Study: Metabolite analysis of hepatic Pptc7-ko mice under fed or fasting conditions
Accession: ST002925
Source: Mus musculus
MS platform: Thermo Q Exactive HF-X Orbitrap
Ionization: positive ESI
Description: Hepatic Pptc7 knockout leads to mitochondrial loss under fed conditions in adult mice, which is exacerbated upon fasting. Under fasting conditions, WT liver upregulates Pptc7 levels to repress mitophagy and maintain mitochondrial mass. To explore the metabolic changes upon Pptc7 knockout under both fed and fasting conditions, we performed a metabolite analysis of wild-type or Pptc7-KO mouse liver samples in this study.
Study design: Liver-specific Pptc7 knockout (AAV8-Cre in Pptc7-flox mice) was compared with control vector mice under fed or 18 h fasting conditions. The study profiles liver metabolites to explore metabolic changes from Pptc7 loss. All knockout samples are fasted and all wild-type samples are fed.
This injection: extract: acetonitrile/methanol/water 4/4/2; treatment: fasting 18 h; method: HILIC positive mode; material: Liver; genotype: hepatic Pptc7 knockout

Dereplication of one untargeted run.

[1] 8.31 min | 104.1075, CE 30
- 58.0659	4 C3H8N+ dimethyliminium
- 59.0737	1
- 60.0816	32 C3H10N+ protonated trimethylamine
- 104.1076	100 C5H14NO+ precursor
ID: Choline, C[N+](C)(C)CCO; C5H14NO, [M]+. No standard was run. Class: Organonitrogen compounds. Confidence 0.93.
Structure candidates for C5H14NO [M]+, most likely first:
- Choline, C[N+](C)(C)CCO (0.93)
- something else (0.07)

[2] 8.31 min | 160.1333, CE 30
- 60.0815	31 C3H10N+ (loss of C5H8O2)
- 72.0815	4
- 83.0498	13 C5H7O+ (loss of C3H11NO)
- 101.0602	100 C5H9O2+ (loss of C3H9N)
- 102.0918	16 C5H12NO+ (loss of C3H6O)
- 160.1333	86 C8H18NO2+ precursor
ID: The ion is C8H18NO2+. Confidence 1.00.

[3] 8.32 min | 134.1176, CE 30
- 72.0815	7 C4H10N+ (loss of C2H6O2)
- 86.0970	100 C5H12N+ (loss of CH4O2)
- 116.1073	15 C6H14NO+ (loss of H2O)
- 117.1154	3
- 134.1177	68 C6H16NO2+ precursor
ID: The ion is C6H16NO2+. Class: Organonitrogen compounds. Confidence 1.00.

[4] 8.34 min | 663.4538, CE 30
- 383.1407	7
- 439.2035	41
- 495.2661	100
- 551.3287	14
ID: Unknown.

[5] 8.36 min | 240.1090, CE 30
- 58.0658	5
- 96.9222	5
- 154.0723	10 C5H8N5O+ (loss of C4H6O2)
- 157.9745	9
- 164.0566	4 C6H6N5O+ (loss of C3H8O2)
- 165.0646	50 C6H7N5O+•
- 166.0723	25 C6H8N5O+ (loss of C3H6O2)
- 168.0880	53 C6H10N5O+ (loss of C3H4O2)
- 175.9854	16
- 178.0724	10 C7H8N5O+ (loss of C2H6O2)
- 179.0802	12 C7H9N5O+•
- 180.0878	18 C7H10N5O+ (loss of C2H4O2)
- 195.0754	6
- 196.0830	100 C7H10N5O2+ (loss of C2H4O)
- 199.0011	8
- 222.0984	35 C9H12N5O2+ (loss of H2O)
- 227.9245	4
- 240.1105	30 C9H14N5O3+ precursor
ID: Neutral formula C9H13N5O3 ([M+H]+); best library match Dihydrobiopterin, SMILES CC(O)C(O)C1=Nc2c([nH]c(N)nc2=O)NC1. Belongs to Organoheterocyclic compounds / Pteridines and derivatives.

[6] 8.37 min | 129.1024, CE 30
- 59.0611	27 C2H7N2+ (loss of C4H6O)
- 68.0502	8 C4H6N+ (loss of C2H7NO)
- 70.0658	6 C4H8N+ (loss of C2H5NO)
- 71.0498	12 C4H7O+ (loss of C2H6N2)
- 71.0611	4 C3H7N2+ (loss of C3H6O)
- 84.0813	2 C5H10N+ (loss of CH3NO)
- 85.0767	5 C4H9N2+ (loss of C2H4O)
- 88.0762	3 C4H10NO+ (loss of C2H3N)
- 111.0920	34 C6H11N2+ (loss of H2O)
- 112.0760	2 C6H10NO+ (loss of NH3)
- 112.1123	1
- 129.1024	100 C6H13N2O+ precursor
ID: Ion C6H13N2O+, likely [M+H]+ of C6H12N2O; structure open. Confidence 0.77.

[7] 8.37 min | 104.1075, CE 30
- 58.0659	4 C3H8N+ dimethyliminium
- 59.0737	1
- 60.0816	31 C3H10N+ protonated trimethylamine
- 104.1076	100 C5H14NO+ precursor
ID: Choline, C[N+](C)(C)CCO; C5H14NO, [M]+. No standard was run. Class: Organonitrogen compounds. Confidence 0.93.
Structure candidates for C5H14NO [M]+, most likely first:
- Choline, C[N+](C)(C)CCO (0.93)
- something else (0.07)

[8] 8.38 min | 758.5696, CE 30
- 86.0971	5 C5H12N+
- 184.0735	100 C5H15NO4P+
ID: [M+H]+ of PC 34:2, C42H80NO8P. Confidence 0.99.

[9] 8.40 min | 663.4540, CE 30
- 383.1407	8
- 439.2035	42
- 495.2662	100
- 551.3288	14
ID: Not annotated.

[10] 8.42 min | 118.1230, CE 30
- 58.0659	2
- 59.0499	2
- 60.0815	3 C3H10N+ (loss of C3H6O)
- 72.0815	26 C4H10N+ (loss of C2H6O)
- 74.0971	9 C4H12N+ (loss of C2H4O)
- 100.1126	50 C6H14N+ (loss of H2O)
- 118.1230	100 C6H16NO+ precursor
ID: The ion is C6H16NO+. Class: Organonitrogen compounds. May be an in-source fragment. Confidence 1.00.

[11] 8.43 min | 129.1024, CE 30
- 59.0611	25 C2H7N2+ (loss of C4H6O)
- 68.0502	7 C4H6N+ (loss of C2H7NO)
- 70.0659	6 C4H8N+ (loss of C2H5NO)
- 71.0498	12 C4H7O+ (loss of C2H6N2)
- 71.0611	4 C3H7N2+ (loss of C3H6O)
- 85.0767	6 C4H9N2+ (loss of C2H4O)
- 88.0763	3 C4H10NO+ (loss of C2H3N)
- 111.0921	35 C6H11N2+ (loss of H2O)
- 112.0762	2 C6H10NO+ (loss of NH3)
- 129.1025	100 C6H13N2O+ precursor
ID: Ion C6H13N2O+, likely [M+H]+ of C6H12N2O; structure open. Confidence 0.77.

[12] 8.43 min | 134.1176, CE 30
- 86.0971	100 C5H12N+ (loss of CH4O2)
- 116.1074	6 C6H14NO+ (loss of H2O)
- 134.1178	60 C6H16NO2+ precursor
ID: The ion is C6H16NO2+. Class: Organonitrogen compounds. May be an in-source fragment. Confidence 1.00.

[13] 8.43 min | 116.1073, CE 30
- 58.0659	8 C3H8N+ (loss of C3H6O)
- 59.0738	4
- 60.0452	37 C2H6NO+ (loss of C4H8)
- 70.0659	10 C4H8N+ (loss of C2H6O)
- 72.0816	4 C4H10N+ (loss of C2H4O)
- 79.0549	6
- 81.0706	81 C6H9+ (loss of H2O + NH3)
- 98.0970	31 C6H12N+ (loss of H2O)
- 116.1074	100 C6H14NO+ precursor
ID: The ion is C6H14NO+. May be an in-source fragment. Confidence 0.99.

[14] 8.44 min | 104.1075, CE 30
- 58.0659	4 C3H8N+ dimethyliminium
- 59.0737	1
- 60.0816	34 C3H10N+ protonated trimethylamine
- 104.1075	100 C5H14NO+ precursor
ID: Choline, C[N+](C)(C)CCO; C5H14NO, [M]+. No standard was run. Class: Organonitrogen compounds. Confidence 0.93.
Structure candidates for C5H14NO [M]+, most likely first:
- Choline, C[N+](C)(C)CCO (0.93)
- something else (0.07)

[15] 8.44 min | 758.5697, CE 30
- 86.0971	5 C5H12N+
- 184.0736	100 C5H15NO4P+
ID: [M+H]+ of PC 34:2, C42H80NO8P. Confidence 0.99.

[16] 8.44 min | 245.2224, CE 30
- 58.0659	25 C3H8N+ (loss of C10H21NO2)
- 132.1021	4 C6H14NO2+ (loss of C7H15N)
- 140.1435	100 C9H18N+ (loss of C4H11NO2)
- 245.2224	16 C13H29N2O2+ precursor
ID: Ion C13H29N2O2+, likely [M+H]+ of C13H28N2O2; structure open. Confidence 0.97.
Structure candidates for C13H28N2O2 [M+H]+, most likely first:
- CC1(C)CC(N(CCO)CCO)CC(C)(C)N1 (0.27)
- CC1(C)CC(NCCOCCO)CC(C)(C)N1 (0.07)
- something else (0.66)

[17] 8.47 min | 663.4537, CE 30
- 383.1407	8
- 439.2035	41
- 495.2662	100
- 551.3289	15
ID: No confident match or formula.

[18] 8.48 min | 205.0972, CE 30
- 144.0809	8 C10H10N+ (loss of CH3NO2)
- 146.0602	45 C9H8NO+ (loss of C2H5NO)
- 159.0918	6 C10H11N2+ (loss of CH2O2)
- 188.0708	100 C11H10NO2+ (loss of NH3)
ID: C11H12N2O2, seen as [M+H]+. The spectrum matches Tryptophan, NC(Cc1c[nH]c2ccccc12)C(=O)O (MSI level 2). The isomer O=C(O)CNCc1c[nH]c2ccccc12 fits about as well. Compound class: Organoheterocyclic compounds / Indoles and derivatives.

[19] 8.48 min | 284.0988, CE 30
- 152.0568	100 C5H6N5O+ (loss of C5H8O4)
ID: The ion is C10H14N5O5+. Confidence 1.00.
Structure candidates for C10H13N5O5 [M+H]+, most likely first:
- Guanosine, Nc1nc2c(ncn2C2OC(CO)C(O)C2O)c(=O)[nH]1 (0.34)
- Crotonoside, Nc1nc(O)nc2c1ncn2C1OC(CO)C(O)C1O (0.06)
- OCC1OC(n2cnc3c(NO)ncnc32)C(O)C1O (0.03)
- something else (0.57)

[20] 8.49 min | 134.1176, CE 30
- 86.0971	100 C5H12N+ (loss of CH4O2)
- 116.1072	6 C6H14NO+ (loss of H2O)
- 134.1177	57 C6H16NO2+ precursor
ID: The ion is C6H16NO2+. Class: Organonitrogen compounds. May be an in-source fragment. Confidence 1.00.
